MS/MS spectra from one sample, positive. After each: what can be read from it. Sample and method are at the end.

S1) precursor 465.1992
110.0727:0.04
116.0712:0.15 = C5H10NO2+
136.0759:1.00 = C8H10NO+
137.0808:0.08
159.0767:0.19 = C6H11N2O3+
169.1329:0.03
187.0702:0.06
217.1350:0.04 = C13H17N2O+
279.1350:0.11 = C14H19N2O4+
305.1160:0.04
Interpretation: Ion C21H29N4O8+, likely [M+H]+ of C21H28N4O8; structure open. (p = 0.97). RT 115 s.

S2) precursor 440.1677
110.0715:0.44 = C5H8N3+
130.0500:0.24 = C5H8NO3+
136.0755:1.00 = C8H10NO+
165.0552:0.98 = C9H9O3+
168.0663:0.19 = C8H10NO3+
182.0822:0.62 = C9H12NO3+
202.0866:0.27 = C12H12NO2+
248.0927:0.26 = C13H14NO4+
294.0985:0.22 = C14H16NO6+
311.1227:0.17
Interpretation: Ion C19H26N3O9+, likely [M+H]+ of C19H25N3O9; structure open. Class: Carboxylic acids and derivatives. (p = 0.95). RT 45 s.
Candidates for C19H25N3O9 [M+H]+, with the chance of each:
- NC(CCC(=O)NC(CCC(=O)NC(Cc1ccc(O)cc1)C(=O)O)C(=O)O)C(=O)O (in silico) (0.15)
- NC(CCC(=O)NC(CCC(=O)O)C(=O)NC(Cc1ccc(O)cc1)C(=O)O)C(=O)O (in silico) (0.03)
- something else (0.82)

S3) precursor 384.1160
136.0620:0.13 = C5H6N5+ protonated adenine
148.0626:0.03 = C6H6N5+
162.0778:0.22 = C7H8N5+
188.0570:0.13
192.0524:0.15 = C7H6N5O2+
206.0677:0.10
234.0630:0.17
252.0732:1.00 = C9H10N5O4+ (piece *n1cnc2c(NC(CC(=O)O)C(=O)O)ncnc21)
253.0755:0.10
384.1153:0.03 = precursor
Interpretation: [M+H]+, C14H17N5O8, O=C(O)CC(Nc1ncnc2c1ncn2C1OC(CO)C(O)C1O)C(=O)O, S-N6-succinyladenosine [level 2] Regioisomers cannot be ruled out by MS2. RT 41 s.

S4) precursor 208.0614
84.0815:0.05
110.0710:0.07
116.0489:0.19 = C8H6N+ (C2H4O4 lost)
134.0603:0.24 = C8H8NO+ (C2H2O3 lost)
144.0457:0.32 = C9H6NO+ (CH2O2 + H2O lost)
148.0381:0.09
162.0556:1.00 = C9H8NO2+ (CH2O2 lost)
163.0549:0.05
Interpretation: Ion C10H10NO4+, likely [M+H]+ of C10H9NO4; structure open. Class: Indoles and derivatives. (p = 0.99). RT 107 s.
Candidates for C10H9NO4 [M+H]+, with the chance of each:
- 2-(7-hydroxy-2-oxo-1,3-dihydroindol-3-yl)acetic acid, O=C(O)CC1C(=O)Nc2c(O)cccc21 (0.14)
- 2-(6-hydroxy-2-oxo-1,3-dihydroindol-3-yl)acetic acid, O=C(O)CC1C(=O)Nc2cc(O)ccc21 (0.05)
- 2-(5-hydroxy-2-oxo-1,3-dihydroindol-3-yl)acetic acid, O=C(O)CC1C(=O)Nc2ccc(O)cc21 (in silico) (0.03)
- something else (0.78)

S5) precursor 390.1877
84.0451:0.42 = C4H6NO+
86.0973:0.75 = C5H12N+
130.0496:0.52 = C5H8NO3+
132.1025:0.67 = C6H14NO2+
168.0654:0.24 = C8H10NO3+
170.1173:0.21 = C9H16NO2+
198.1131:1.00 = C10H16NO3+
241.0814:0.24 = C10H13N2O5+
244.1189:0.48 = C11H18NO5+
261.1447:0.37 = C11H21N2O5+
Interpretation: Ion C16H28N3O8+, likely [M+H]+ of C16H27N3O8; structure open. Class: Carboxylic acids and derivatives. (p = 0.95). RT 98 s.
Candidates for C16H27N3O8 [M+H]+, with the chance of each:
- CC(C)CC(NC(=O)CCC(NC(=O)CCC(N)C(=O)O)C(=O)O)C(=O)O (in silico) (0.19)
- something else (0.81)

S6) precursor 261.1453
84.0453:1.00 = C4H6NO+
84.0819:0.10
86.0971:0.89 = C5H12N+
102.0546:0.08
130.0507:0.35 = C5H8NO3+
132.1015:0.25 = C6H14NO2+
152.1064:0.10 = C9H14NO+
170.1182:0.24 = C9H16NO2+ (C2H5NO3 lost)
198.1128:0.37 = C10H16NO3+ (CH5NO2 lost)
244.1193:0.09
Interpretation: Formula C11H20N2O5, ion [M+H]+. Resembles gamma-Glutamylleucine (CC(C)CC(NC(=O)CCC(N)C(=O)O)C(=O)O) but not peak for peak; possibly an isomer. RT 61 s.

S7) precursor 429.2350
70.0648:0.09 = C4H8N+
185.0927:0.09 = C8H13N2O3+
187.1100:0.07
201.0897:0.05
215.1403:1.00 = C10H19N2O3+
216.1427:0.10
217.1179:0.18 = C9H17N2O4+
229.1558:0.05 = C11H21N2O3+
314.1718:0.11 = C14H24N3O5+
330.1673:0.06 = C14H24N3O6+ (C5H9NO lost)
Interpretation: Ion C19H33N4O7+, likely [M+H]+ of C19H32N4O7; structure open. Class: Polypeptides. (p = 0.97). RT 110 s.
Candidates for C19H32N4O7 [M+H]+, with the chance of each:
- CC(C)C(N)C(=O)NC(CC(=O)O)C(=O)N1CCCC1C(=O)NC(C(=O)O)C(C)C (in silico) (0.16)
- something else (0.84)

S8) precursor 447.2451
72.0822:0.13
86.0969:0.38 = C5H12N+
102.0548:0.14 = C4H8NO2+
129.0666:0.12 = C5H9N2O2+
197.1293:0.22 = C10H17N2O2+
201.1244:1.00 = C9H17N2O3+
215.1396:0.31 = C10H19N2O3+
219.1358:0.31 = C9H19N2O4+
229.1197:0.89 = C10H17N2O4+
230.1239:0.12
Interpretation: Ion C19H35N4O8+, likely [M+H]+ of C19H34N4O8; structure open. Class: Polypeptides. (p = 0.97). RT 92 s.
Candidates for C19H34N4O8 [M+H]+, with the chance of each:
- CC(C)CC(NC(=O)C(CCC(=O)O)NC(=O)C(N)C(C)C)C(=O)NC(CO)C(=O)O (in silico) (0.12)
- CCC(C)C(NC(=O)C(CCC(=O)O)NC(=O)C(N)C(C)C)C(=O)NC(CO)C(=O)O (in silico) (0.05)
- something else (0.83)

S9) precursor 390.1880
84.0454:0.42 = C4H6NO+
86.0970:0.58 = C5H12N+
102.0553:0.37 = C4H8NO2+
130.0504:0.65 = C5H8NO3+
132.1023:1.00 = C6H14NO2+
168.0662:0.47 = C8H10NO3+
198.1135:0.98 = C10H16NO3+
231.0986:0.28 = C9H15N2O5+
244.1185:0.49 = C11H18NO5+
261.1457:0.37 = C11H21N2O5+
Interpretation: Ion C16H28N3O8+, likely [M+H]+ of C16H27N3O8; structure open. Class: Carboxylic acids and derivatives. (p = 0.95). RT 110 s.
Candidates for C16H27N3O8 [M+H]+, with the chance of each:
- CC(C)CC(NC(=O)CCC(NC(=O)CCC(N)C(=O)O)C(=O)O)C(=O)O (in silico) (0.19)
- something else (0.81)

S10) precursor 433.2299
86.0973:0.23 = C5H12N+
102.0551:0.13 = C4H8NO2+
129.0662:0.15 = C5H9N2O2+
170.1191:0.12 = C9H16NO2+
173.0921:0.11 = C7H13N2O3+
191.1034:0.36 = C7H15N2O4+
197.1292:0.32 = C10H17N2O2+
198.0888:0.11 = C8H12N3O3+
215.1395:1.00 = C10H19N2O3+
216.1425:0.13
Interpretation: Ion C18H33N4O8+, likely [M+H]+ of C18H32N4O8; structure open. (p = 0.97). RT 65 s.

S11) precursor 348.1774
84.0449:0.28 = C4H6NO+
86.0976:0.52 = C5H12N+
102.0554:0.36 = C4H8NO2+
140.0705:0.79 = C7H10NO2+
168.0646:0.27
173.1298:0.26 = C8H17N2O2+
183.1130:0.46 = C9H15N2O2+
201.1244:0.26 = C9H17N2O3+
203.1031:1.00 = C8H15N2O4+
229.1183:0.38 = C10H17N2O4+
Interpretation: Ion C14H26N3O7+, likely [M+H]+ of C14H25N3O7; structure open. (p = 0.93). RT 34 s.
Candidates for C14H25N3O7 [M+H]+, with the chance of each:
- Thr-Glu-Val, CC(C)C(NC(=O)C(CCC(=O)O)NC(=O)C(N)C(C)O)C(=O)O (0.46)
- Val-Glu-Thr, CC(C)C(N)C(=O)NC(CCC(=O)O)C(=O)NC(C(=O)O)C(C)O (0.04)
- something else (0.50)

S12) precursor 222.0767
91.0546:0.16 = C7H7+
92.0574:0.01
119.0492:0.63 = C8H7O+
120.0534:0.03
147.0442:1.00 = C9H7O2+ (C2H5NO2 lost)
148.0476:0.08
Interpretation: The ion is C11H12NO4+. (p = 1.00). RT 138 s.

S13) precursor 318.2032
72.0813:0.59 = C4H10N+
86.0976:0.44 = C5H12N+
116.0698:0.34
120.0829:0.24
136.0796:0.20
159.1128:1.00 = C7H15N2O2+
171.1482:0.34
173.1292:0.76 = C8H17N2O2+
175.1201:0.26
187.1061:0.21
Interpretation: Ion C14H28N3O5+, likely [M+H]+ of C14H27N3O5; structure open. (p = 0.93). RT 140 s.
Candidates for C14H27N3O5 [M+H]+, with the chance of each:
- Ser-Val-Leu, CC(C)CC(NC(=O)C(NC(=O)C(N)CO)C(C)C)C(=O)O (0.08)
- Ser-Val-Ile, CCC(C)C(NC(=O)C(NC(=O)C(N)CO)C(C)C)C(=O)O (0.05)
- Ser-Leu-Val, CC(C)CC(NC(=O)C(N)CO)C(=O)NC(C(=O)O)C(C)C (0.03)
- something else (0.84)

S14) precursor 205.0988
115.0547:0.20 = C9H7+ (C2H6N2O2 lost)
118.0654:1.00 = C8H8N+ (piece *c1c[nH]c2ccccc12)
130.0655:0.20 = C9H8N+ indolylmethyl (quinolinium)
132.0810:0.31 = C9H10N+ (piece *Cc1c[nH]c2ccccc12)
142.0653:0.27 = C10H8N+ (CH5NO2 lost)
143.0731:0.53 = C10H9N+•
144.0808:0.49 = C10H10N+ (CH3NO2 lost)
146.0603:0.98 = C9H8NO+ (C2H5NO lost)
159.0919:0.17 = C10H11N2+ tryptophan immonium
170.0605:0.20 = C11H8NO+ (H2O + NH3 lost)
Interpretation: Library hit: Tryptophan; C11H12N2O2; [M+H]+; NC(Cc1c[nH]c2ccccc12)C(=O)O. A positional isomer or stereoisomer could give the same spectrum. Belongs to Organoheterocyclic compounds > Indoles and derivatives. RT 57 s.

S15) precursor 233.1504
74.0605:0.72 = C3H8NO+
84.0811:0.32 = C5H10N+
86.0971:1.00 = C5H12N+
91.0560:0.16
130.0874:0.24 = C6H12NO2+
132.1016:0.28 = C6H14NO2+
136.0758:0.31 = C8H10NO+ (C2H11NO3 lost)
142.1220:0.11 = C8H16NO+ (C2H5NO3 lost)
169.1322:0.14
187.1441:0.11 = C9H19N2O2+ (CH2O2 lost)
Interpretation: Ion C10H21N2O4+, likely [M+H]+ of C10H20N2O4; structure open. Class: Carboxylic acids and derivatives. (p = 0.95). RT 38 s.
Candidates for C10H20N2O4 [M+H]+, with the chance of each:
- Thr-Ile, CCC(C)C(NC(=O)C(N)C(C)O)C(=O)O (0.18)
- Threonylleucine, CC(C)CC(NC(=O)C(N)C(C)O)C(=O)O (0.06)
- something else (0.76)

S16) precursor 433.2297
84.0455:0.17 = C4H6NO+
86.0968:0.30 = C5H12N+
102.0552:0.17 = C4H8NO2+
129.0651:0.26
187.1452:0.14 = C9H19N2O2+
191.1030:0.33 = C7H15N2O4+
197.1285:0.32 = C10H17N2O2+
198.0875:0.26 = C8H12N3O3+
215.1397:1.00 = C10H19N2O3+
243.1329:0.18
Interpretation: Ion C18H33N4O8+, likely [M+H]+ of C18H32N4O8; structure open. (p = 0.93). RT 66 s.

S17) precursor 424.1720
120.0810:1.00
130.0501:0.19 = C5H8NO3+
131.0497:0.09 = C9H7O+
166.0867:0.65 = C9H12NO2+
168.0654:0.10 = C8H10NO3+
186.0920:0.28 = C12H12NO+
232.0971:0.24 = C13H14NO3+
241.0846:0.10
278.1017:0.15 = C14H16NO5+
295.1286:0.12 = C14H19N2O5+
Interpretation: Ion C19H26N3O8+, likely [M+H]+ of C19H25N3O8; structure open. Class: Carboxylic acids and derivatives. (p = 0.97). RT 141 s.
Candidates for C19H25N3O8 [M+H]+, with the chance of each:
- NC(CCC(=O)NC(CCC(=O)NC(Cc1ccccc1)C(=O)O)C(=O)O)C(=O)O (in silico) (0.17)
- NC(CCC(=O)NC(CCC(=O)O)C(=O)NC(Cc1ccccc1)C(=O)O)C(=O)O (in silico) (0.03)
- something else (0.80)

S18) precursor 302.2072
72.0810:0.25 = C4H10N+
84.0807:0.31 = C5H10N+
86.0972:1.00 = C5H12N+
110.0710:0.40 = C5H8N3+
120.0819:0.26
129.1029:0.22
130.0866:0.30 = C6H12NO2+
143.1180:0.43 = C7H15N2O+
157.1334:0.64 = C8H17N2O+
175.1203:0.34
Interpretation: Ion C14H28N3O4+, likely [M+H]+ of C14H27N3O4; structure open. (p = 0.94). RT 155 s.
Candidates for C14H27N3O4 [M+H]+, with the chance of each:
- Ala-Leu-Val, CC(C)CC(NC(=O)C(C)N)C(=O)NC(C(=O)O)C(C)C (0.12)
- Ala-Ile-Val, CCC(C)C(NC(=O)C(C)N)C(=O)NC(C(=O)O)C(C)C (0.11)
- Leu-Ala-Val, CC(C)CC(N)C(=O)NC(C)C(=O)NC(C(=O)O)C(C)C (0.03)
- something else (0.74)

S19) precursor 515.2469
127.0862:0.13 = C6H11N2O+
141.1030:0.07 = C7H13N2O+
155.0829:0.20 = C7H11N2O2+
169.0979:0.08 = C8H13N2O2+
186.1242:0.34 = C8H16N3O2+
187.1260:0.06
205.0822:0.10 = C7H13N2O5+
214.1188:0.04 = C9H16N3O3+
302.1353:1.00 = C12H20N3O6+
303.1370:0.15
Interpretation: Ion C21H35N6O9+, likely [M+H]+ of C21H34N6O9; structure open. Class: Carboxylic acids and derivatives. (p = 0.98). RT 50 s.
Candidates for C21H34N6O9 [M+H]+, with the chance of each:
- CC(C)C(NC(=O)C(N)CC(N)=O)C(=O)N1CCCC1C(=O)NCC(=O)NC(CCC(=O)O)C(=O)O (in silico) (0.21)
- something else (0.79)

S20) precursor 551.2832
120.0811:1.00
129.1024:0.18
130.0866:0.10 = C6H12NO2+
147.1131:0.21 = C6H15N2O2+
204.1350:0.52 = C8H18N3O3+
261.1238:0.24 = C14H17N2O3+
291.1670:0.58 = C11H23N4O5+
292.1688:0.10
438.2359:0.20 = C20H32N5O6+
551.2828:0.96 = precursor
Interpretation: Ion C25H39N6O8+, likely [M+H]+ of C25H38N6O8; structure open. Class: Polypeptides. (p = 0.98). RT 130 s.
Candidates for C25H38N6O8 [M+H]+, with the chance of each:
- CC(=O)NC(C)C(=O)NC(Cc1ccccc1)C(=O)NC(CO)C(=O)NCC(=O)NC(CCCCN)C(=O)O (in silico) (0.23)
- something else (0.77)

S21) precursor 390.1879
84.0446:0.55 = C4H6NO+
86.0970:0.64 = C5H12N+
102.0556:0.33 = C4H8NO2+
130.0499:0.74 = C5H8NO3+
132.1022:1.00 = C6H14NO2+
142.0507:0.25 = C6H8NO3+
168.0654:0.39 = C8H10NO3+
198.1132:0.89 = C10H16NO3+
244.1185:0.55 = C11H18NO5+
261.1454:0.38 = C11H21N2O5+
Interpretation: Ion C16H28N3O8+, likely [M+H]+ of C16H27N3O8; structure open. Class: Carboxylic acids and derivatives. (p = 0.95). RT 112 s.
Candidates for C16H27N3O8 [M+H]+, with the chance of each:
- CC(C)CC(NC(=O)CCC(NC(=O)CCC(N)C(=O)O)C(=O)O)C(=O)O (in silico) (0.19)
- something else (0.81)

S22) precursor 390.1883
84.0448:0.31 = C4H6NO+
86.0975:0.60 = C5H12N+
102.0561:0.19 = C4H8NO2+
130.0502:0.53 = C5H8NO3+
132.1020:0.97 = C6H14NO2+
168.0669:0.24 = C8H10NO3+
198.1124:1.00 = C10H16NO3+
241.0815:0.24 = C10H13N2O5+
244.1174:0.45 = C11H18NO5+
261.1454:0.39 = C11H21N2O5+
Interpretation: Ion C16H28N3O8+, likely [M+H]+ of C16H27N3O8; structure open. Class: Carboxylic acids and derivatives. (p = 0.95). RT 97 s.
Candidates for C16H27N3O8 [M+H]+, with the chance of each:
- CC(C)CC(NC(=O)CCC(NC(=O)CCC(N)C(=O)O)C(=O)O)C(=O)O (in silico) (0.19)
- something else (0.81)

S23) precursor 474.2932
86.0967:0.22 = C5H12N+
129.1019:0.32
130.0862:0.29 = C6H12NO2+
147.1128:0.72 = C6H15N2O2+
187.1453:0.50 = C9H19N2O2+
197.0928:0.39 = C9H13N2O3+
215.1037:0.58 = C9H15N2O4+
260.1984:0.46 = C12H26N3O3+
282.1821:0.27 = C14H24N3O3+
474.2916:1.00 = precursor
Interpretation: Ion C21H40N5O7+, likely [M+H]+ of C21H39N5O7; structure open. Class: Carboxylic acids and derivatives. (p = 0.98). RT 99 s.
Candidates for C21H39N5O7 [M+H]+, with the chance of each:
- CC(=O)NC(C)C(=O)NC(C(=O)NC(CC(C)C)C(=O)NC(CCCCN)C(=O)O)C(C)O (in silico) (0.13)
- something else (0.87)

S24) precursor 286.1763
70.0663:0.45 = C4H8N+
86.0962:0.15 = C5H12N+
110.0709:0.17 = C5H8N3+
130.0859:0.12 = C6H12NO2+
136.0774:0.14
141.1024:0.27 = C7H13N2O+
147.1134:0.12 = C6H15N2O2+
175.1160:0.14
215.1394:1.00 = C10H19N2O3+ (C3H5NO lost)
244.1654:0.12 = C11H22N3O3+ (C2H2O lost)
Interpretation: Ion C13H24N3O4+, likely [M+H]+ of C13H23N3O4; structure open. (p = 0.97). RT 35 s.
Candidates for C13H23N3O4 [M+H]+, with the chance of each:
- Ala-Pro-Val, CC(N)C(=O)N1CCCC1C(=O)NC(C(=O)O)C(C)C (0.27)
- something else (0.73)

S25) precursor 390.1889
84.0447:0.14 = C4H6NO+
86.0969:0.69 = C5H12N+
110.0724:0.17 = C5H8N3+
129.0655:0.15 = C5H9N2O2+
148.0607:0.26 = C5H10NO4+
156.1019:0.19 = C8H14NO2+
159.0777:0.18 = C6H11N2O3+
197.1274:0.14
201.1235:1.00 = C9H17N2O3+
243.1361:0.16 = C11H19N2O4+
Interpretation: Ion C16H28N3O8+, likely [M+H]+ of C16H27N3O8; structure open. (p = 0.94). RT 59 s.

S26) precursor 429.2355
70.0660:0.10 = C4H8N+
185.0928:0.10 = C8H13N2O3+
187.1075:0.08 = C8H15N2O3+
215.1396:1.00 = C10H19N2O3+
216.1428:0.13
217.1190:0.08 = C9H17N2O4+
229.1546:0.05 = C11H21N2O3+
295.1278:0.05 = C14H19N2O5+
314.1721:0.05 = C14H24N3O5+
330.1656:0.05 = C14H24N3O6+ (C5H9NO lost)
Interpretation: Ion C19H33N4O7+, likely [M+H]+ of C19H32N4O7; structure open. Class: Polypeptides. (p = 0.99). RT 112 s.
Candidates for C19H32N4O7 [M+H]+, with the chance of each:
- CC(C)C(N)C(=O)NC(CC(=O)O)C(=O)N1CCCC1C(=O)NC(C(=O)O)C(C)C (in silico) (0.16)
- something else (0.84)

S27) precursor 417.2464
86.0968:0.43 = C5H12N+
116.0716:0.13 = C5H10NO2+
156.1136:0.11 = C7H14N3O+
158.0929:0.20 = C6H12N3O2+
173.1293:0.12 = C8H17N2O2+
175.1199:0.54 = C6H15N4O2+
197.1286:0.11 = C10H17N2O2+
271.1772:0.21 = C12H23N4O3+
399.2362:0.10 = C17H31N6O5+ (H2O lost)
417.2466:1.00 = precursor
Interpretation: Ion C17H33N6O6+, likely [M+H]+ of C17H32N6O6; structure open. (p = 0.93). RT 54 s.

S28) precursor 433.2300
72.0811:0.08 = C4H10N+
126.0549:0.17 = C6H8NO2+
144.0662:0.07 = C6H10NO3+
154.0500:0.15 = C7H8NO3+
171.0768:0.18 = C7H11N2O3+
189.0875:1.00 = C7H13N2O4+
190.0915:0.08
201.1238:0.07 = C9H17N2O3+
217.0822:0.68 = C8H13N2O5+
217.1564:0.17 = C10H21N2O3+
Interpretation: Ion C18H33N4O8+, likely [M+H]+ of C18H32N4O8; structure open. (p = 0.95). RT 84 s.
Candidates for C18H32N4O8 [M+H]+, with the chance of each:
- CC(C)C(NC(=O)C(NC(=O)C(CCC(=O)O)NC(=O)C(N)CO)C(C)C)C(=O)O (in silico) (0.18)
- something else (0.82)

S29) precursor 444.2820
72.0818:0.19 = C4H10N+
118.0859:0.14 = C5H12NO2+
129.0661:0.17 = C5H9N2O2+
129.1028:0.16
143.1191:0.12 = C7H15N2O+
171.1495:1.00 = C9H19N2O+
172.1526:0.16
175.1085:0.54 = C7H15N2O3+
199.1443:0.52 = C10H19N2O2+
246.1453:0.19 = C10H20N3O4+
Interpretation: Ion C20H38N5O6+, likely [M+H]+ of C20H37N5O6; structure open. Class: Polypeptides. (p = 0.95). RT 152 s.
Candidates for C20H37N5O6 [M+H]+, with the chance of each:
- CC(NC(=O)C(NC(=O)C(N)C(C)C)C(C)C)C(=O)NCC(=O)NC(C(=O)O)C(C)C (in silico) (0.21)
- something else (0.79)

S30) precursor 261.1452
84.0449:1.00 = C4H6NO+
84.0818:0.16
86.0970:0.83 = C5H12N+
120.0814:0.13
129.1029:0.10
130.0495:0.28 = C5H8NO3+
130.0871:0.15
132.1029:0.17 = C6H14NO2+
170.1179:0.16 = C9H16NO2+ (C2H5NO3 lost)
198.1142:0.24 = C10H16NO3+ (CH5NO2 lost)
Interpretation: Formula C11H20N2O5, ion [M+H]+. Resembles gamma-Glutamylleucine (CC(C)CC(NC(=O)CCC(N)C(=O)O)C(=O)O) but not peak for peak; possibly an isomer. RT 62 s.

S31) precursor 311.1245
84.0448:0.15 = C4H6NO+
110.0705:0.09
119.0494:0.21 = C8H7O+
123.0443:0.39 = C7H7O2+
130.0491:0.08
136.0756:1.00 = C8H10NO+
137.0793:0.13
147.0442:0.19 = C9H7O2+
165.0550:0.48 = C9H9O3+
202.0863:0.17 = C12H12NO2+
Interpretation: Formula C14H18N2O6, ion [M+H]+. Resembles Glutamyltyrosine (NC(CCC(=O)NC(Cc1ccc(O)cc1)C(=O)O)C(=O)O) but not peak for peak; possibly an isomer. RT 37 s.

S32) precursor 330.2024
70.0656:0.16 = C4H8N+
86.0973:0.30 = C5H12N+
102.0557:0.42 = C4H8NO2+
110.0698:0.17
132.1014:0.18 = C6H14NO2+
152.0738:0.24
155.0821:0.25 = C7H11N2O2+
173.0926:0.47 = C7H13N2O3+
197.1298:0.16 = C10H17N2O2+
217.1178:1.00 = C9H17N2O4+
Interpretation: Ion C15H28N3O5+, likely [M+H]+ of C15H27N3O5; structure open. (p = 0.95). RT 76 s.
Candidates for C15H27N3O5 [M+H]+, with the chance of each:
- Ile-Pro-Thr, CCC(C)C(N)C(=O)N1CCCC1C(=O)NC(C(=O)O)C(C)O (0.08)
- Leu-Thr-Pro, CC(C)CC(N)C(=O)NC(C(=O)N1CCCC1C(=O)O)C(C)O (0.04)
- something else (0.88)

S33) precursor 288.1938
72.0816:0.19 = C4H10N+
86.0969:1.00 = C5H12N+
110.0716:0.16 = C5H8N3+
120.0806:0.28
129.1027:0.32
130.0883:0.13
136.0746:0.20
143.1186:0.69 = C7H15N2O+
158.0920:0.13 = C6H12N3O2+
175.1179:0.22
Interpretation: Tentative composition C13H26N3O4+. (p = 0.78). RT 154 s.

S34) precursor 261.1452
84.0450:1.00 = C4H6NO+
86.0970:0.65 = C5H12N+
130.0504:0.24 = C5H8NO3+
132.1025:0.18 = C6H14NO2+
142.0501:0.31 = C6H8NO3+
152.1077:0.10 = C9H14NO+
169.0862:0.10 = C9H13O3+ (C2H8N2O2 lost)
170.1181:0.08 = C9H16NO2+ (C2H5NO3 lost)
198.1134:0.28 = C10H16NO3+ (CH5NO2 lost)
244.1174:0.11 = C11H18NO5+ (NH3 lost)
Interpretation: [M+H]+ of C11H20N2O5: gamma-Glutamylleucine, CC(C)CC(NC(=O)CCC(N)C(=O)O)C(=O)O, or an isomer much like it. Class: Carboxylic acids and derivatives. (p = 0.91). RT 72 s.
Candidates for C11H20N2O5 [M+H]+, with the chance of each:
- gamma-Glutamylleucine, CC(C)CC(NC(=O)CCC(N)C(=O)O)C(=O)O (0.48)
- gamma-Glu-Ile, CCC(C)C(NC(=O)CCC(N)C(=O)O)C(=O)O (0.05)
- CC(C)CC(NC(CCC(N)=O)C(=O)O)C(=O)O (0.04)
- Glu-Leu, CC(C)CC(NC(=O)C(N)CCC(=O)O)C(=O)O (0.03)
- something else (0.40)

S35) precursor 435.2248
120.0810:0.39
176.1085:0.25 = C11H14NO+
181.0973:0.04
186.0928:0.06 = C12H12NO+
187.1079:1.00 = C8H15N2O3+
188.1117:0.11
201.1256:0.04
203.1022:0.04
221.1269:0.10
288.1549:0.04
Interpretation: Ion C21H31N4O6+, likely [M+H]+ of C21H30N4O6; structure open. Class: Polypeptides. (p = 0.99). RT 109 s.
Candidates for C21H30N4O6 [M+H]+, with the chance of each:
- CC(NC(=O)C1CCCN1C(=O)C(NC(=O)C(N)Cc1ccccc1)C(C)O)C(=O)O (in silico) (0.21)
- something else (0.79)

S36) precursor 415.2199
70.0659:0.09 = C4H8N+
86.0968:0.08 = C5H12N+
120.0810:0.05
136.0767:0.08 = C8H10NO+
141.1021:0.08 = C7H13N2O+
156.1031:0.10 = C8H14NO2+
187.1086:1.00 = C8H15N2O3+
188.1108:0.09
201.1241:0.49 = C9H17N2O3+
229.1541:0.07 = C11H21N2O3+
Interpretation: Ion C18H31N4O7+, likely [M+H]+ of C18H30N4O7; structure open. Class: Polypeptides. (p = 0.98). RT 120 s.
Candidates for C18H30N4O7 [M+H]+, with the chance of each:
- CCC(C)C(NC(=O)C(N)CC(=O)O)C(=O)N1CCCC1C(=O)NC(C)C(=O)O (in silico) (0.08)
- CC(C)CC(NC(=O)C(N)CC(=O)O)C(=O)N1CCCC1C(=O)NC(C)C(=O)O (in silico) (0.04)
- something else (0.88)

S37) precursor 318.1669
84.0450:0.28 = C4H6NO+
86.0966:1.00 = C5H12N+
130.0506:0.14 = C5H8NO3+
130.0871:0.12 = C6H12NO2+
141.0554:0.11 = C7H9O3+
141.1022:0.25 = C7H13N2O+
142.0507:0.13 = C6H8NO3+
156.1023:0.29 = C8H14NO2+
197.1290:0.11 = C10H17N2O2+
201.1246:0.84 = C9H17N2O3+
Interpretation: Ion C13H24N3O6+, likely [M+H]+ of C13H23N3O6; structure open. (p = 0.99). RT 45 s.

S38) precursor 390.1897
84.0451:0.27 = C4H6NO+
86.0973:1.00 = C5H12N+
110.0712:0.22 = C5H8N3+
130.0507:0.35 = C5H8NO3+
148.0605:0.43 = C5H10NO4+
159.0766:0.46 = C6H11N2O3+
197.1291:0.24 = C10H17N2O2+
201.1235:0.33 = C9H17N2O3+
212.1032:0.24 = C9H14N3O3+
243.1351:0.28 = C11H19N2O4+
Interpretation: Ion C16H28N3O8+, likely [M+H]+ of C16H27N3O8; structure open. (p = 0.94). RT 58 s.

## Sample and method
Sample origin: Mus musculus
Instrument: impact
Study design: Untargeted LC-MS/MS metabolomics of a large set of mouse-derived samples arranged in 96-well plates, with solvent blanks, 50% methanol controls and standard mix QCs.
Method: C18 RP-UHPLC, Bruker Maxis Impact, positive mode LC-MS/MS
